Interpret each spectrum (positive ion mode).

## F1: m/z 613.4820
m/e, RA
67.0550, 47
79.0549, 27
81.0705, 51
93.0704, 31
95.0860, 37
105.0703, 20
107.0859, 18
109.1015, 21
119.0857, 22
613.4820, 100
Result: Ion C39H65O5+, likely [M+H]+ of C39H64O5; structure open. Likely class: Glycerolipids. Collision energy 27.5.
Fragment ions: m/z 67.0550 C5H7+; m/z 79.0549 C6H7+; m/z 81.0705 C6H9+; m/z 93.0704 C7H9+; m/z 95.0860 C7H11+; m/z 105.0703 C8H9+; m/z 107.0859 C8H11+; m/z 109.1015 C8H13+; m/z 119.0857 C9H11+; m/z 613.4820 C39H65O5+ precursor

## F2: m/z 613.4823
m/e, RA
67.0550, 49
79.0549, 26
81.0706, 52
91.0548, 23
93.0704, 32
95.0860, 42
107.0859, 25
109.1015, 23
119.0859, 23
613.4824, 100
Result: Ion C39H65O5+, likely [M+H]+ of C39H64O5; structure open. Likely class: Glycerolipids. Collision energy 27.5.
Fragment ions: m/z 67.0550 C5H7+; m/z 79.0549 C6H7+; m/z 81.0706 C6H9+; m/z 91.0548 C7H7+; m/z 93.0704 C7H9+; m/z 95.0860 C7H11+; m/z 107.0859 C8H11+; m/z 109.1015 C8H13+; m/z 119.0859 C9H11+; m/z 613.4824 C39H65O5+ precursor

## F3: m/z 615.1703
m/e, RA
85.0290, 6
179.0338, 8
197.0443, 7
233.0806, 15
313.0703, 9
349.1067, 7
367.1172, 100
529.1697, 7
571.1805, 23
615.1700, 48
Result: Ion C30H31O14+, likely [M+H]+ of C30H30O14; structure open. Likely class: Isoflavonoids. Collision energy 27.5.
Fragment ions: m/z 85.0290 C4H5O2+; m/z 179.0338 C9H7O4+; m/z 197.0443 C9H9O5+; m/z 233.0806 C13H13O4+; m/z 313.0703 C17H13O6+; m/z 349.1067 C21H17O5+; m/z 367.1172 C21H19O6+; m/z 529.1697 C27H29O11+; m/z 571.1805 C29H31O12+; m/z 615.1700 C30H31O14+ precursor

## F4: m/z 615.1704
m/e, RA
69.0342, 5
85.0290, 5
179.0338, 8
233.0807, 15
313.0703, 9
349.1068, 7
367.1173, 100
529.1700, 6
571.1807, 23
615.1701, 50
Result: Ion C30H31O14+, likely [M+H]+ of C30H30O14; structure open. Likely class: Isoflavonoids. Collision energy 27.5.
Fragment ions: m/z 69.0342 C4H5O+; m/z 85.0290 C4H5O2+; m/z 179.0338 C9H7O4+; m/z 233.0807 C13H13O4+; m/z 313.0703 C17H13O6+; m/z 349.1068 C21H17O5+; m/z 367.1173 C21H19O6+; m/z 529.1700 C27H29O11+; m/z 571.1807 C29H31O12+; m/z 615.1701 C30H31O14+ precursor

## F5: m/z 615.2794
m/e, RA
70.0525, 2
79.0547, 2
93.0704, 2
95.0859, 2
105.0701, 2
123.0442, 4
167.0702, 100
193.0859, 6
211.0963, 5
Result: Ion formula C33H43O11+; adduct and structure open. Collision energy 27.5.
Fragment ions: m/z 123.0442 C7H7O2+; m/z 167.0702 C9H11O3+; m/z 193.0859 C11H13O3+; m/z 211.0963 C11H15O4+

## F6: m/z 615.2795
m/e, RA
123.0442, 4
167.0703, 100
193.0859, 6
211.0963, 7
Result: Ion formula C33H43O11+; adduct and structure open. Collision energy 27.5.
Fragment ions: m/z 167.0703 C9H11O3+; m/z 193.0859 C11H13O3+; m/z 211.0963 C11H15O4+

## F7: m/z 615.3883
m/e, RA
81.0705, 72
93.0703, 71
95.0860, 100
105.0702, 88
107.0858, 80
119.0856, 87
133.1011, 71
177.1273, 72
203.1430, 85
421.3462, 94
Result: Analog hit: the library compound | CC(=O)OCC1(C)C(OC(C)=O)CCC2(C)CC3CCC4C(=CC(=O)C5C(C)(C)C(OC(C)=O)CCC45C)CC3(C)CC21 | [M+H]+ | delta +15.9949 | +O. (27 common, 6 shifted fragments) That gives C36H54O8 ([M+H]+). Treat the relationship as a lead only. Collision energy 27.5.
Fragment ions: m/z 81.0705 C6H9+; m/z 93.0703 C7H9+; m/z 95.0860 C7H11+; m/z 105.0702 C8H9+; m/z 107.0858 C8H11+; m/z 119.0856 C9H11+; m/z 133.1011 C10H13+; m/z 177.1273 C12H17O+; m/z 203.1430 C14H19O+; m/z 421.3462 C30H45O+

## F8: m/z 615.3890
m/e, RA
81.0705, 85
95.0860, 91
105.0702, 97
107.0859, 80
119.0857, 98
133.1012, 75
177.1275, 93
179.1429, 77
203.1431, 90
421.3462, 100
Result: Ion formula C36H55O8+; adduct and structure open. Collision energy 27.5.
Fragment ions: m/z 81.0705 C6H9+; m/z 95.0860 C7H11+; m/z 105.0702 C8H9+; m/z 107.0859 C8H11+; m/z 119.0857 C9H11+; m/z 133.1012 C10H13+; m/z 177.1275 C12H17O+; m/z 179.1429 C12H19O+; m/z 203.1431 C14H19O+; m/z 421.3462 C30H45O+

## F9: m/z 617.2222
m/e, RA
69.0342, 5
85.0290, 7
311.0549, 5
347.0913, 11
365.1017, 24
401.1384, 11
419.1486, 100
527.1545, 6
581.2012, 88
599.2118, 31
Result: Ion C31H37O13+, likely [M+H]+ of C31H36O13; structure open. Collision energy 27.5.
Fragment ions: m/z 69.0342 C4H5O+; m/z 85.0290 C4H5O2+; m/z 311.0549 C17H11O6+; m/z 347.0913 C21H15O5+; m/z 365.1017 C21H17O6+; m/z 419.1486 C25H23O6+; m/z 527.1545 C27H27O11+; m/z 581.2012 C31H33O11+; m/z 599.2118 C31H35O12+

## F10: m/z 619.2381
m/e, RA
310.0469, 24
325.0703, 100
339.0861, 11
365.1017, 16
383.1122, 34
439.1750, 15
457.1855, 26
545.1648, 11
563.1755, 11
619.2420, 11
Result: Ion C31H39O13+, likely [M+H]+ of C31H38O13; structure open. Collision energy 27.5.
Fragment ions: m/z 310.0469 C17H10O6+•; m/z 325.0703 C18H13O6+; m/z 339.0861 C19H15O6+; m/z 365.1017 C21H17O6+; m/z 383.1122 C21H19O7+; m/z 439.1750 C25H27O7+; m/z 457.1855 C25H29O8+; m/z 545.1648 C27H29O12+; m/z 563.1755 C27H31O13+; m/z 619.2420 C31H39O13+ precursor

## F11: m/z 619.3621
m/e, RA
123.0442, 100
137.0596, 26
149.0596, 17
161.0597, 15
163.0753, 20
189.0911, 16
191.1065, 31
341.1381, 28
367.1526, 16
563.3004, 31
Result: Tentative composition C38H51O7+. Collision energy 27.5.
Fragment ions: m/z 123.0442 C7H7O2+; m/z 137.0596 C8H9O2+; m/z 149.0596 C9H9O2+; m/z 161.0597 C10H9O2+; m/z 163.0753 C10H11O2+; m/z 189.0911 C12H13O2+; m/z 191.1065 C12H15O2+; m/z 341.1381 C20H21O5+; m/z 563.3004 C34H43O7+

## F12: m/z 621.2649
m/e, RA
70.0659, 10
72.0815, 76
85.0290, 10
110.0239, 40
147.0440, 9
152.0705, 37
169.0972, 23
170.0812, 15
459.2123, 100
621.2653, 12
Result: Ion C30H41N2O12+, likely [M+H]+ of C30H40N2O12; structure open. Collision energy 27.5.
Fragment ions: m/z 70.0659 C4H8N+; m/z 72.0815 C4H10N+; m/z 85.0290 C4H5O2+; m/z 110.0239 C5H4NO2+; m/z 147.0440 C9H7O2+; m/z 152.0705 C8H10NO2+; m/z 169.0972 C8H13N2O2+; m/z 170.0812 C8H12NO3+; m/z 459.2123 C24H31N2O7+; m/z 621.2653 C30H41N2O12+ precursor

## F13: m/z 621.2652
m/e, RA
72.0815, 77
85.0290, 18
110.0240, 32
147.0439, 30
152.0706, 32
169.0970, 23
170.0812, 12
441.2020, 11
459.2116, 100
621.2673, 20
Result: Ion C30H41N2O12+, likely [M+H]+ of C30H40N2O12; structure open. Collision energy 27.5.
Fragment ions: m/z 72.0815 C4H10N+; m/z 85.0290 C4H5O2+; m/z 110.0240 C5H4NO2+; m/z 147.0439 C9H7O2+; m/z 152.0706 C8H10NO2+; m/z 169.0970 C8H13N2O2+; m/z 170.0812 C8H12NO3+; m/z 441.2020 C24H29N2O6+; m/z 459.2116 C24H31N2O7+; m/z 621.2673 C30H41N2O12+ precursor

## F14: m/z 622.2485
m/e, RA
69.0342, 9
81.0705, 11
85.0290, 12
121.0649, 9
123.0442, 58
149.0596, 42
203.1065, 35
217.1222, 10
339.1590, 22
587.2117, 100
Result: Ion C30H40NO13+, likely [M+NH4]+ of C30H36O13; structure open. Collision energy 27.5.
Fragment ions: m/z 69.0342 C4H5O+; m/z 81.0705 C6H9+; m/z 85.0290 C4H5O2+; m/z 121.0649 C8H9O+; m/z 123.0442 C7H7O2+; m/z 149.0596 C9H9O2+; m/z 203.1065 C13H15O2+; m/z 217.1222 C14H17O2+; m/z 339.1590 C21H23O4+; m/z 587.2117 C30H35O12+

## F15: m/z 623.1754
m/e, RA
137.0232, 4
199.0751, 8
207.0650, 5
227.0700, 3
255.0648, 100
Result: Ion formula C32H31O13+; adduct and structure open. Likely class: Isoflavonoids. Collision energy 27.5.
Fragment ions: m/z 137.0232 C7H5O3+; m/z 199.0751 C13H11O2+; m/z 207.0650 C11H11O4+; m/z 255.0648 C15H11O4+

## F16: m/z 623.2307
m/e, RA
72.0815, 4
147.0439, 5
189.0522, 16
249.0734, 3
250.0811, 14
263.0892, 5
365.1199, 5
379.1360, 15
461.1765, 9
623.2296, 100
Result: Ion C28H40NaO14+, likely [M+Na]+ of C28H40O14; structure open. Collision energy 27.5.
Fragment ions: m/z 147.0439 C9H7O2+; m/z 189.0522 C9H10NaO3+; m/z 249.0734 C11H14NaO5+; m/z 250.0811 C11H15NaO5+•; m/z 263.0892 C12H16NaO5+; m/z 365.1199 C16H22NaO8+; m/z 379.1360 C17H24NaO8+; m/z 623.2296 C28H40NaO14+ precursor

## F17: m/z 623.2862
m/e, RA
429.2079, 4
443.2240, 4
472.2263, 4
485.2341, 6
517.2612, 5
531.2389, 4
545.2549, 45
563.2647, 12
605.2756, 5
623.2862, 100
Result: Ion C36H39N4O6+, likely [M+H]+ of C36H38N4O6; structure open. Likely class: Tetrapyrroles and derivatives. Collision energy 27.5.
Structure candidates for C36H38N4O6 [M+H]+, most likely first: 10% C=Cc1c(C)c2cc3nc(cc4nc(cc5[nH]c(cc1[nH]2)c(C)c5CCC(=O)O)C(CCC(=O)O)=C4C)C(C)=C3C(C)OC(C)=O; 5% C=Cc1c(C)c2cc3nc(cc4nc(cc5[nH]c(cc1[nH]2)c(C)c5C(C)OC(C)=O)C(C)=C4CCC(=O)O)C(CCC(=O)O)=C3C; 85% not listed
Fragment ions: m/z 443.2240 C30H27N4+; m/z 517.2612 C33H33N4O2+; m/z 531.2389 C33H31N4O3+; m/z 545.2549 C34H33N4O3+; m/z 563.2647 C34H35N4O4+; m/z 605.2756 C36H37N4O5+; m/z 623.2862 C36H39N4O6+ precursor

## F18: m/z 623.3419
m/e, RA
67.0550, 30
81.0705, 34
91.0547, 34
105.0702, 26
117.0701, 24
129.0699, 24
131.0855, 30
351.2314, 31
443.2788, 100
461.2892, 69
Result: Ion formula C33H51O11+; adduct and structure open. Collision energy 27.5.
Fragment ions: m/z 67.0550 C5H7+; m/z 81.0705 C6H9+; m/z 91.0547 C7H7+; m/z 105.0702 C8H9+; m/z 117.0701 C9H9+; m/z 129.0699 C10H9+; m/z 131.0855 C10H11+; m/z 351.2314 C24H31O2+; m/z 443.2788 C27H39O5+; m/z 461.2892 C27H41O6+

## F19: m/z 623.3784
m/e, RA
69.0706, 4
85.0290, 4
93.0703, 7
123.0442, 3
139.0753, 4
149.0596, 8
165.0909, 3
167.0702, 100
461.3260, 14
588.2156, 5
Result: Ion formula C34H55O10+; adduct and structure open. Collision energy 27.5.
Fragment ions: m/z 93.0703 C7H9+; m/z 139.0753 C8H11O2+; m/z 149.0596 C9H9O2+; m/z 167.0702 C9H11O3+; m/z 461.3260 C28H45O5+

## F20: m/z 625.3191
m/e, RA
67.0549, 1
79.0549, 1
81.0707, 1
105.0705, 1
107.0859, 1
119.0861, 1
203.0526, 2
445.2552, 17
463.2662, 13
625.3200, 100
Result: Ion C30H50NaO12+, likely [M+Na]+ of C30H50O12; structure open. Collision energy 27.5.
Structure candidates for C30H50O12 [M+Na]+, most likely first: 11% CCC=CCC=CCC=CCCCCCCCC(=O)OCC1(OC2OC(CO)C(O)C(O)C2O)OC(CO)C(O)C1O; 8% CCC=CCC=CCC=CCCCCCCCC(=O)OCC1OC(CO)(OC2OC(CO)C(O)C(O)C2O)C(O)C1O; 6% CCC=CCC=CCC=CCCCCCCCC(=O)OC1C(OC2OC(CO)C(O)C(O)C2O)OC(CO)C(O)C1O; 5% CCC=CCC=CCC=CCCCCCCCC(=O)OCC1OC(OC2(CO)OC(CO)C(O)C2O)C(O)C(O)C1O; 70% not listed
Fragment ions: m/z 67.0549 C5H7+; m/z 79.0549 C6H7+; m/z 81.0707 C6H9+; m/z 105.0705 C8H9+; m/z 107.0859 C8H11+; m/z 119.0861 C9H11+; m/z 203.0526 C6H12NaO6+; m/z 445.2552 C24H38NaO6+; m/z 463.2662 C24H40NaO7+; m/z 625.3200 C30H50NaO12+ precursor

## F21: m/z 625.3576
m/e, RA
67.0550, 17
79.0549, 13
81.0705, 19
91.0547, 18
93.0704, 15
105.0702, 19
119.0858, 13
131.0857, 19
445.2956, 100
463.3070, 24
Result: Ion formula C33H53O11+; adduct and structure open. Collision energy 27.5.
Fragment ions: m/z 67.0550 C5H7+; m/z 79.0549 C6H7+; m/z 81.0705 C6H9+; m/z 91.0547 C7H7+; m/z 93.0704 C7H9+; m/z 105.0702 C8H9+; m/z 119.0858 C9H11+; m/z 131.0857 C10H11+; m/z 445.2956 C27H41O5+; m/z 463.3070 C27H43O6+

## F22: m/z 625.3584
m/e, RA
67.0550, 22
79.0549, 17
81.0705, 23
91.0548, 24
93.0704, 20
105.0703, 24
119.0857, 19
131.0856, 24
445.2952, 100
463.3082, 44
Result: Ion formula C33H53O11+; adduct and structure open. Collision energy 27.5.
Fragment ions: m/z 67.0550 C5H7+; m/z 79.0549 C6H7+; m/z 81.0705 C6H9+; m/z 91.0548 C7H7+; m/z 93.0704 C7H9+; m/z 105.0703 C8H9+; m/z 119.0857 C9H11+; m/z 131.0856 C10H11+; m/z 445.2952 C27H41O5+

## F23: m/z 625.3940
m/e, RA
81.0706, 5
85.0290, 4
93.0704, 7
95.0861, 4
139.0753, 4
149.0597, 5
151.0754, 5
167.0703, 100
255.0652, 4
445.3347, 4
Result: Ion formula C34H57O10+; adduct and structure open. Likely class: Prenol lipids. Collision energy 27.5.
Fragment ions: m/z 81.0706 C6H9+; m/z 85.0290 C4H5O2+; m/z 93.0704 C7H9+; m/z 95.0861 C7H11+; m/z 139.0753 C8H11O2+; m/z 149.0597 C9H9O2+; m/z 151.0754 C9H11O2+; m/z 167.0703 C9H11O3+; m/z 255.0652 C15H11O4+

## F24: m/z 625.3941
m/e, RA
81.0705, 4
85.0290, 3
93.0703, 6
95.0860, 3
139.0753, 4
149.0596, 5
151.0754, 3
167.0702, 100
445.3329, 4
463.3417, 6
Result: Ion formula C34H57O10+; adduct and structure open. Likely class: Prenol lipids. Collision energy 27.5.
Fragment ions: m/z 93.0703 C7H9+; m/z 139.0753 C8H11O2+; m/z 149.0596 C9H9O2+; m/z 167.0702 C9H11O3+; m/z 445.3329 C28H45O4+; m/z 463.3417 C28H47O5+

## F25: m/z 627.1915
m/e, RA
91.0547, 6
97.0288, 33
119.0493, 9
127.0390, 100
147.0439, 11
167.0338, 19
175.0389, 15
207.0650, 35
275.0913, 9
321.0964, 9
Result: Ion formula C28H35O16+; adduct and structure open. Likely class: Cinnamic acids and derivatives. Collision energy 27.5.
Fragment ions: m/z 91.0547 C7H7+; m/z 97.0288 C5H5O2+; m/z 119.0493 C8H7O+; m/z 127.0390 C6H7O3+; m/z 147.0439 C9H7O2+; m/z 167.0338 C8H7O4+; m/z 175.0389 C10H7O3+; m/z 207.0650 C11H11O4+; m/z 275.0913 C15H15O5+; m/z 321.0964 C16H17O7+

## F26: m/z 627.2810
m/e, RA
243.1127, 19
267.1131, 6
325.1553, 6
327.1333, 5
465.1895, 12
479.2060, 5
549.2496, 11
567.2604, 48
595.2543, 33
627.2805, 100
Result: Ion C35H39N4O7+, likely [M+H]+ of C35H38N4O7; structure open. Likely class: Tetrapyrroles and derivatives. Collision energy 27.5.
Structure candidates for C35H38N4O7 [M+H]+, most likely first: 11% C=CC1=C(C)C(=CC2=NC(=C3c4[nH]c(Cc5[nH]c(C=O)c(C)c5CC)c(C)c4C(=O)C3C(=O)OC)C(CCC(=O)O)C2C)NC1=O; 89% not listed
Fragment ions: m/z 243.1127 C14H15N2O2+; m/z 267.1131 C16H15N2O2+; m/z 325.1553 C19H21N2O3+; m/z 327.1333 C18H19N2O4+; m/z 479.2060 C28H31O7+; m/z 549.2496 C33H33N4O4+; m/z 567.2604 C33H35N4O5+; m/z 595.2543 C34H35N4O6+; m/z 627.2805 C35H39N4O7+ precursor

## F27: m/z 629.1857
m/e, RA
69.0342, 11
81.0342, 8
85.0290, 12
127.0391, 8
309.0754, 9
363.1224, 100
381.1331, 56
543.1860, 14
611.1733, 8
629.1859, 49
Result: Ion C31H33O14+, likely [M+H]+ of C31H32O14; structure open. Collision energy 27.5.
Fragment ions: m/z 69.0342 C4H5O+; m/z 81.0342 C5H5O+; m/z 85.0290 C4H5O2+; m/z 127.0391 C6H7O3+; m/z 309.0754 C18H13O5+; m/z 363.1224 C22H19O5+; m/z 381.1331 C22H21O6+; m/z 543.1860 C28H31O11+; m/z 629.1859 C31H33O14+ precursor

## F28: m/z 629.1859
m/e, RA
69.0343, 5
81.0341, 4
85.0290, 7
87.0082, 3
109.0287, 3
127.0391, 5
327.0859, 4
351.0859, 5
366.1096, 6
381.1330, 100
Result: Ion C31H33O14+, likely [M+H]+ of C31H32O14; structure open. Collision energy 27.5.
Fragment ions: m/z 69.0343 C4H5O+; m/z 85.0290 C4H5O2+; m/z 127.0391 C6H7O3+; m/z 351.0859 C20H15O6+; m/z 381.1330 C22H21O6+

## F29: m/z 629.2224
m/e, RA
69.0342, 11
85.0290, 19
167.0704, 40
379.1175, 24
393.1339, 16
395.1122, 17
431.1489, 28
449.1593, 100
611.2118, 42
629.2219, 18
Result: Tentative composition C32H37O13+. Collision energy 27.5.
Fragment ions: m/z 69.0342 C4H5O+; m/z 85.0290 C4H5O2+; m/z 167.0704 C9H11O3+; m/z 379.1175 C22H19O6+; m/z 393.1339 C23H21O6+; m/z 395.1122 C22H19O7+; m/z 431.1489 C26H23O6+; m/z 449.1593 C26H25O7+; m/z 611.2118 C32H35O12+; m/z 629.2219 C32H37O13+ precursor

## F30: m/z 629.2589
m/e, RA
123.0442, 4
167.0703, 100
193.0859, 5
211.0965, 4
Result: Ion formula C33H41O12+; adduct and structure open. Likely class: Furanoid lignans. Collision energy 27.5.
Fragment ions: m/z 123.0442 C7H7O2+; m/z 167.0703 C9H11O3+; m/z 193.0859 C11H13O3+; m/z 211.0965 C11H15O4+

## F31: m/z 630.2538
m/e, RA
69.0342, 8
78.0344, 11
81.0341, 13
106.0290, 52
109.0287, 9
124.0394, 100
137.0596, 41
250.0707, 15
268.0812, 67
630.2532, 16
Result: Ion formula C32H40NO12+; adduct and structure open. Collision energy 27.5.
Fragment ions: m/z 69.0342 C4H5O+; m/z 78.0344 C5H4N+; m/z 81.0341 C5H5O+; m/z 106.0290 C6H4NO+; m/z 109.0287 C6H5O2+; m/z 124.0394 C6H6NO2+; m/z 137.0596 C8H9O2+; m/z 250.0707 C12H12NO5+; m/z 268.0812 C12H14NO6+; m/z 630.2532 C32H40NO12+ precursor

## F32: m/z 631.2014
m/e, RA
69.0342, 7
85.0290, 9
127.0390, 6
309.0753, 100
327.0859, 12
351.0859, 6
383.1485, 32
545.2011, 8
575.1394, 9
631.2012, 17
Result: Ion C31H35O14+, likely [M+H]+ of C31H34O14; structure open. Collision energy 27.5.
Fragment ions: m/z 69.0342 C4H5O+; m/z 85.0290 C4H5O2+; m/z 127.0390 C6H7O3+; m/z 309.0753 C18H13O5+; m/z 327.0859 C18H15O6+; m/z 351.0859 C20H15O6+; m/z 383.1485 C22H23O6+; m/z 545.2011 C28H33O11+; m/z 575.1394 C27H27O14+; m/z 631.2012 C31H35O14+ precursor

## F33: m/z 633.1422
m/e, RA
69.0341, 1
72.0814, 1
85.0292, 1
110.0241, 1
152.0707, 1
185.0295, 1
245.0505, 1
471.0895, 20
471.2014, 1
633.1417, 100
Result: Ion formula C27H30NaO16+; adduct and structure open. Collision energy 27.5.
Structure candidates for C27H30O16 [M+Na]+, most likely first: 5% kaempferol 3,7-di-O-glucoside, O=c1c(OC2OC(CO)C(O)C(O)C2O)c(-c2ccc(O)cc2)oc2cc(OC3OC(CO)C(O)C(O)C3O)cc(O)c12; 4% Meloside L, O=c1cc(-c2ccc(O)c(O)c2)oc2cc(O)c(C3OC(CO)C(O)C(O)C3OC3OC(CO)C(O)C(O)C3O)c(O)c12; 4% 2''-O-Galactopyranosylorientin, O=c1cc(-c2ccc(O)c(O)c2)oc2c(C3OC(CO)C(O)C(O)C3OC3OC(CO)C(O)C(O)C3O)c(O)cc(O)c12; 3% Lutonarin, O=c1cc(-c2ccc(O)c(O)c2)oc2cc(OC3OC(CO)C(O)C(O)C3O)c(C3OC(CO)C(O)C(O)C3O)c(O)c12; 84% not listed
Fragment ions: m/z 85.0292 C4H5O2+; m/z 185.0295 C4H9O8+; m/z 245.0505 C6H13O10+; m/z 471.0895 C21H20NaO11+; m/z 633.1417 C27H30NaO16+ precursor

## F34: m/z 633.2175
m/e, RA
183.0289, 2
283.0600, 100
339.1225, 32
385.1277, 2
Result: Ion formula C31H37O14+; adduct and structure open. Collision energy 27.5.
Fragment ions: m/z 283.0600 C16H11O5+; m/z 339.1225 C20H19O5+

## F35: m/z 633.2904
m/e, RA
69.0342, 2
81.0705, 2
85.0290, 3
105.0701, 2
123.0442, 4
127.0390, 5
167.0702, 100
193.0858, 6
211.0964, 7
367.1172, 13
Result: Ion formula C33H45O12+; adduct and structure open. Collision energy 27.5.
Fragment ions: m/z 127.0390 C6H7O3+; m/z 167.0702 C9H11O3+; m/z 193.0858 C11H13O3+; m/z 211.0964 C11H15O4+; m/z 367.1172 C21H19O6+

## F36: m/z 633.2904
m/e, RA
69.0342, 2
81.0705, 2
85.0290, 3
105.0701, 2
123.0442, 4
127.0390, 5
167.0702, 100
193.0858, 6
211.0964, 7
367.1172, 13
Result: Ion formula C33H45O12+; adduct and structure open. Collision energy 27.5.
Fragment ions: m/z 127.0390 C6H7O3+; m/z 167.0702 C9H11O3+; m/z 193.0858 C11H13O3+; m/z 211.0964 C11H15O4+; m/z 367.1172 C21H19O6+

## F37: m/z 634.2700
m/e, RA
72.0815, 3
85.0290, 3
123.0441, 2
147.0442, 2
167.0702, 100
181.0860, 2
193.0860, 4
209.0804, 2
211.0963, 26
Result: Ion C28H44NO15+, likely [M+NH4]+ of C28H40O15; structure open. Likely class: Lignan glycosides. Collision energy 27.5.
Fragment ions: m/z 167.0702 C9H11O3+; m/z 193.0860 C11H13O3+; m/z 211.0963 C11H15O4+

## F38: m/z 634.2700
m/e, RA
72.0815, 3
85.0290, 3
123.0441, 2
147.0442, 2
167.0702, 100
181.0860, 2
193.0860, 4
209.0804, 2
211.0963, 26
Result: Ion C28H44NO15+, likely [M+NH4]+ of C28H40O15; structure open. Likely class: Lignan glycosides. Collision energy 27.5.
Fragment ions: m/z 167.0702 C9H11O3+; m/z 193.0860 C11H13O3+; m/z 211.0963 C11H15O4+

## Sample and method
Study organism: Ormosia hosiei
Instrument: Q Exactive
Data set: Reference metabolome of Ormosia hosiei, several tissues, redundant spectra removed
